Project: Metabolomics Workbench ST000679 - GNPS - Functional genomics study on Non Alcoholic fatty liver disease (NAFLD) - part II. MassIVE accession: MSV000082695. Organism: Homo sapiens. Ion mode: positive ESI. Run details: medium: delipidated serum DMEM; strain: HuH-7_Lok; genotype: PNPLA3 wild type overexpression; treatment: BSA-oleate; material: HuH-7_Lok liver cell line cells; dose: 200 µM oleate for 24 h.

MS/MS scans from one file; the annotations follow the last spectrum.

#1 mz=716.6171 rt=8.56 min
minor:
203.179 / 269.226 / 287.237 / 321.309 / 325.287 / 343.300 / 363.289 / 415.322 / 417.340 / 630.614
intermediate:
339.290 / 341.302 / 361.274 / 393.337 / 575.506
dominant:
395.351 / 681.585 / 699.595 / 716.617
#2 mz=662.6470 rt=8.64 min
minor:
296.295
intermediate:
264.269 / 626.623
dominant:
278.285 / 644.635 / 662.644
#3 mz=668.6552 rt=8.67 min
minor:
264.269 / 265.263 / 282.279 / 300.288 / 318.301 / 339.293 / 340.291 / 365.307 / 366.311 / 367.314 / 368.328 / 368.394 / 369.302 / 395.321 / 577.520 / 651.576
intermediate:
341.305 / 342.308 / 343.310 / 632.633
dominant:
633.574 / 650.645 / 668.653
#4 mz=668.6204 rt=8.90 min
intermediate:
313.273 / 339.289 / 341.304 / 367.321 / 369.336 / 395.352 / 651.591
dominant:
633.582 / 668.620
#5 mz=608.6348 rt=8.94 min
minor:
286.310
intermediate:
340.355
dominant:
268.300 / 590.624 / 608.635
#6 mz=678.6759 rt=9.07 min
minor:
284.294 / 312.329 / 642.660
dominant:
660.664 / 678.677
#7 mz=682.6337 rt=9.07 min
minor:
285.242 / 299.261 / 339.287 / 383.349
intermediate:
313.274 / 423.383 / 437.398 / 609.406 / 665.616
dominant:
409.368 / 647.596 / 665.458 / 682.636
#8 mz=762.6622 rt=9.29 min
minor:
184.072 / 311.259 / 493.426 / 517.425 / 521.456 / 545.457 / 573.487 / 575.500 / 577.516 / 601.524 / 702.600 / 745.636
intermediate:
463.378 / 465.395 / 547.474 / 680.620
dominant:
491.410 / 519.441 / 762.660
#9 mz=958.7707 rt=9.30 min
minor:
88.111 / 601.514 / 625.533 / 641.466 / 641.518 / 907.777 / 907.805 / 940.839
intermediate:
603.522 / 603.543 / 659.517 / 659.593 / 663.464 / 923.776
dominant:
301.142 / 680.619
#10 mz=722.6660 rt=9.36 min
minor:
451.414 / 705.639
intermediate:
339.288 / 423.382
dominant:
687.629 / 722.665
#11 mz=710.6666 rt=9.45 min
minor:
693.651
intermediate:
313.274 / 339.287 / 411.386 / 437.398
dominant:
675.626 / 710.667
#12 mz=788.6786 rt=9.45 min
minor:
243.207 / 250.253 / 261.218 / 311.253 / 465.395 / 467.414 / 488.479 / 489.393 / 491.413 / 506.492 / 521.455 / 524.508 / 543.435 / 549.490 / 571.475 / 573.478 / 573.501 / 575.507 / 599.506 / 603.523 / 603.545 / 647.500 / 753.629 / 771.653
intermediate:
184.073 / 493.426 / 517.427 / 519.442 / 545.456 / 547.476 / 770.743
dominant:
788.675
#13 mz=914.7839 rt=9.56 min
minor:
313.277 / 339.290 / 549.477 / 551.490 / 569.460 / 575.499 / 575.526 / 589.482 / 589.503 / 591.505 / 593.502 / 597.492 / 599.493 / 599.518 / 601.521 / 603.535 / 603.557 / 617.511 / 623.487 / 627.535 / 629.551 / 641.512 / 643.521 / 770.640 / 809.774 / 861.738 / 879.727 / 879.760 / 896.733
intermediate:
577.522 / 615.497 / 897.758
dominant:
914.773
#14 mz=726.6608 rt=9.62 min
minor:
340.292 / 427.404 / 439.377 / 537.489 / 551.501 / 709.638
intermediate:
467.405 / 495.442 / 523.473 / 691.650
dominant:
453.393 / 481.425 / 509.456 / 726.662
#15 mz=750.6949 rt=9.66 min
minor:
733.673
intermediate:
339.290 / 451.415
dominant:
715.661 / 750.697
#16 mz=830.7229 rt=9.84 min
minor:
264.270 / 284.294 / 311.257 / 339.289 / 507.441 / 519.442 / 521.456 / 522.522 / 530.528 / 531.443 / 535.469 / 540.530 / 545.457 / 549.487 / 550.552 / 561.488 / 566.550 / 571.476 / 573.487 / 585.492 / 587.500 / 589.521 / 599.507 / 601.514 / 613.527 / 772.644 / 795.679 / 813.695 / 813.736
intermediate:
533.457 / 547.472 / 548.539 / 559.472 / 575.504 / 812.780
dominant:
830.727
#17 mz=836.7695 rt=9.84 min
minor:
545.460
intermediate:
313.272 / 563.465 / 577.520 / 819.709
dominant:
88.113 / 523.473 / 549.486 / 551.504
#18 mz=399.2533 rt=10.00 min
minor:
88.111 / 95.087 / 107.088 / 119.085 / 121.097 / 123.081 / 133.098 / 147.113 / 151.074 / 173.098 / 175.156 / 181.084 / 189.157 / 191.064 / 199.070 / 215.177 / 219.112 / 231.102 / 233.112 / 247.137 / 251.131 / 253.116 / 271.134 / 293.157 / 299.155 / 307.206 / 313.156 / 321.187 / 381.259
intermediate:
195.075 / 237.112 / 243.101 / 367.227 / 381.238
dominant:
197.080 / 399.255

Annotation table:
1 (716.6171): Head-group and chain ions give diacylglycerol: DG 20:4_22:1, C45H78O5, [M+NH4]+. Chain lengths come from the fragments; sn-positions and double-bond positions are open.
Peak formulas, by exact mass: 203.179: C15H23+; 269.226: C20H29+; 287.237: C20H31O+; 339.290: C21H39O3+; 343.300: C24H39O+; 361.274: C23H37O3+; 363.289: C23H39O3+; 393.337: C25H45O3+; 395.351: C25H47O3+; 415.322: C27H43O3+; 575.506: C37H67O4+; 681.585: C45H77O4+ (loss of H2O + NH3); 699.595: C45H79O5+ (loss of NH3); 716.617: C45H82NO5+ (precursor)
2 (662.6470): Composition C43H84NO3+; not identified further. Likely class: Sphingolipids. (p = 1.00).
Peak formulas, by exact mass: 264.269: C18H34N+; 278.285: C19H36N+; 296.295: C19H38NO+; 626.623: C43H80NO+ (loss of 2 H2O); 644.635: C43H82NO2+ (loss of H2O); 662.644: C43H84NO3+ (precursor)
3 (668.6552): Ion C42H86NO4+, likely [M+H]+ of C42H85NO4; structure open. Likely class: Sphingolipids.
Peak formulas, by exact mass: 264.269: C18H34N+; 282.279: C18H36NO+; 300.288: C18H38NO2+; 341.305: C21H41O3+; 632.633: C42H82NO2+ (loss of 2 H2O); 650.645: C42H84NO3+ (loss of H2O); 668.653: C42H86NO4+ (precursor)
4 (668.6204): Ion C41H82NO5+, likely [M+NH4]+ of C41H78O5; structure open. Likely class: Glycerolipids.
Peak formulas, by exact mass: 313.273: C19H37O3+; 339.289: C21H39O3+; 341.304: C21H41O3+; 367.321: C23H43O3+; 369.336: C23H45O3+; 395.352: C25H47O3+; 633.582: C41H77O4+ (loss of H2O + NH3); 651.591: C41H79O5+ (loss of NH3); 668.620: C41H82NO5+ (precursor)
5 (608.6348): Ion C40H82NO2+, likely [M+H]+ of C40H81NO2; structure open. Likely class: Fatty Acyls.
Candidates for C40H81NO2 [M+H]+, with the chance of each: 30% N-[(2S,3R)-3-hydroxyoctadecan-2-yl]docosanamide, CCCCCCCCCCCCCCCCCCCCCC(=O)NC(C)C(O)CCCCCCCCCCCCCCC; 5% CCCCCCCCCCCCCCCCCCCCCC(=O)NC(CO)CCCCCCCCCCCCCCCC (in silico); 65% not listed
Peak formulas, by exact mass: 268.300: C18H38N+; 286.310: C18H40NO+; 590.624: C40H80NO+ (loss of H2O); 608.635: C40H82NO2+ (precursor)
6 (678.6759): Composition C44H88NO3+; not identified further. Likely class: Sphingolipids.
Peak formulas, by exact mass: 660.664: C44H86NO2+ (loss of H2O); 678.677: C44H88NO3+ (precursor)
7 (682.6337): diacylglycerol; DG 16:0_23:1; C42H80O5; [M+NH4]+.
Peak formulas, by exact mass: 313.274: C19H37O3+; 409.368: C26H49O3+; 423.383: C27H51O3+; 437.398: C28H53O3+; 647.596: C42H79O4+ (loss of H2O + NH3); 682.636: C42H84NO5+ (precursor)
8 (762.6622): Composition C47H88NO6+; not identified further. Likely class: Glycerolipids. (p = 0.98).
Peak formulas, by exact mass: 184.072: C9H12O4+•; 463.378: C29H51O4+; 465.395: C29H53O4+; 491.410: C31H55O4+; 493.426: C31H57O4+; 517.425: C33H57O4+; 519.441: C33H59O4+; 521.456: C33H61O4+; 545.457: C35H61O4+; 547.474: C35H63O4+; 573.487: C37H65O4+; 577.516: C37H69O4+; 680.620: C42H82NO5+ (loss of C5H6O); 702.600: C44H80NO5+ (loss of C3H8O); 745.636: C47H85O6+ (loss of NH3); 762.660: C47H88NO6+ (precursor)
9 (958.7707): Composition C56H105NNaO9+; not identified further. Another ion of the same compound would help confirm this.
Peak formulas, by exact mass: 659.593: C41H80NaO4+
10 (722.6660): Ion C45H88NO5+, likely [M+NH4]+ of C45H84O5; structure open. (p = 0.99).
Peak formulas, by exact mass: 339.288: C21H39O3+; 423.382: C27H51O3+; 687.629: C45H83O4+ (loss of H2O + NH3); 722.665: C45H88NO5+ (precursor)
11 (710.6666): Ion C44H88NO5+, likely [M+NH4]+ of C44H84O5; structure open. Likely class: Glycerolipids.
Peak formulas, by exact mass: 313.274: C19H37O3+; 437.398: C28H53O3+; 675.626: C44H83O4+ (loss of H2O + NH3); 710.667: C44H88NO5+ (precursor)
12 (788.6786): Formula only (level 4): ion C49H90NO6+; adduct uncertain.
Peak formulas, by exact mass: 184.073: C9H12O4+•; 250.253: C17H32N+; 465.395: C29H53O4+; 489.393: C31H53O4+; 493.426: C31H57O4+; 506.492: C33H64NO2+; 517.427: C33H57O4+; 519.442: C33H59O4+; 521.455: C33H61O4+; 545.456: C35H61O4+; 549.490: C35H65O4+; 571.475: C37H63O4+; 573.478: C36H63NO4+•; 599.506: C39H67O4+; 771.653: C49H87O6+ (loss of NH3); 788.675: C49H90NO6+ (precursor)
13 (914.7839): Composition C57H104NO7+; not identified further. Likely class: Glycerolipids.
Peak formulas, by exact mass: 339.290: C21H39O3+; 575.526: C34H71O6+; 589.482: C37H65O5+; 601.521: C39H69O4+; 603.535: C39H71O4+; 603.557: C36H75O6+; 615.497: C39H67O5+; 617.511: C39H69O5+; 623.487: C37H67O7+; 627.535: C41H71O4+; 629.551: C41H73O4+; 641.512: C41H69O5+; 809.774: C55H101O3+; 861.738: C57H97O5+ (loss of 2 H2O + NH3); 897.758: C57H101O7+ (loss of NH3); 914.773: C57H104NO7+ (precursor)
14 (726.6608): Composition C44H88NO6+; not identified further. Likely class: Glycerolipids.
Peak formulas, by exact mass: 439.377: C27H51O4+; 453.393: C28H53O4+; 481.425: C30H57O4+; 495.442: C31H59O4+; 509.456: C32H61O4+; 523.473: C33H63O4+; 537.489: C34H65O4+; 551.501: C35H67O4+; 726.662: C44H88NO6+ (precursor)
15 (750.6949): Ion C47H92NO5+, likely [M+NH4]+ of C47H88O5; structure open. Likely class: Glycerolipids.
Peak formulas, by exact mass: 339.290: C21H39O3+; 451.415: C29H55O3+; 715.661: C47H87O4+ (loss of H2O + NH3); 733.673: C47H89O5+ (loss of NH3); 750.697: C47H92NO5+ (precursor)
16 (830.7229): Composition C52H96NO6+; not identified further. Likely class: Glycerolipids. (p = 0.97).
Peak formulas, by exact mass: 264.270: C18H34N+; 284.294: C18H38NO+; 311.257: C19H35O3+; 339.289: C21H39O3+; 507.441: C32H59O4+; 519.442: C33H59O4+; 521.456: C33H61O4+; 522.522: C34H68NO2+; 530.528: C36H68NO+; 531.443: C34H59O4+; 533.457: C34H61O4+; 535.469: C34H63O4+; 545.457: C35H61O4+; 547.472: C35H63O4+; 548.539: C36H70NO2+; 549.487: C35H65O4+; 559.472: C36H63O4+; 561.488: C36H65O4+; 566.550: C36H72NO3+; 573.487: C37H65O4+; 575.504: C37H67O4+; 587.500: C38H67O4+; 589.521: C38H69O4+; 772.644: C48H86NO6+ (loss of C4H10); 813.695: C52H93O6+ (loss of NH3); 830.727: C52H96NO6+ (precursor)
17 (836.7695): Composition C52H102NO6+; not identified further. Likely class: Glycerolipids.
Peak formulas, by exact mass: 313.272: C19H37O3+; 523.473: C33H63O4+; 549.486: C35H65O4+; 551.504: C35H67O4+; 577.520: C37H69O4+
18 (399.2533): Composition C25H35O4+; not identified further. (p = 0.96).
Peak formulas, by exact mass: 119.085: C9H11+; 123.081: C8H11O+; 197.080: C10H13O4+; 231.102: C14H15O3+; 237.112: C13H17O4+; 243.101: C15H15O3+; 271.134: C17H19O3+; 307.206: C22H27O+ (loss of C3H8O3); 321.187: C22H25O2+ (loss of C3H10O2); 367.227: C24H31O3+ (loss of CH4O); 399.255: C25H35O4+ (precursor)
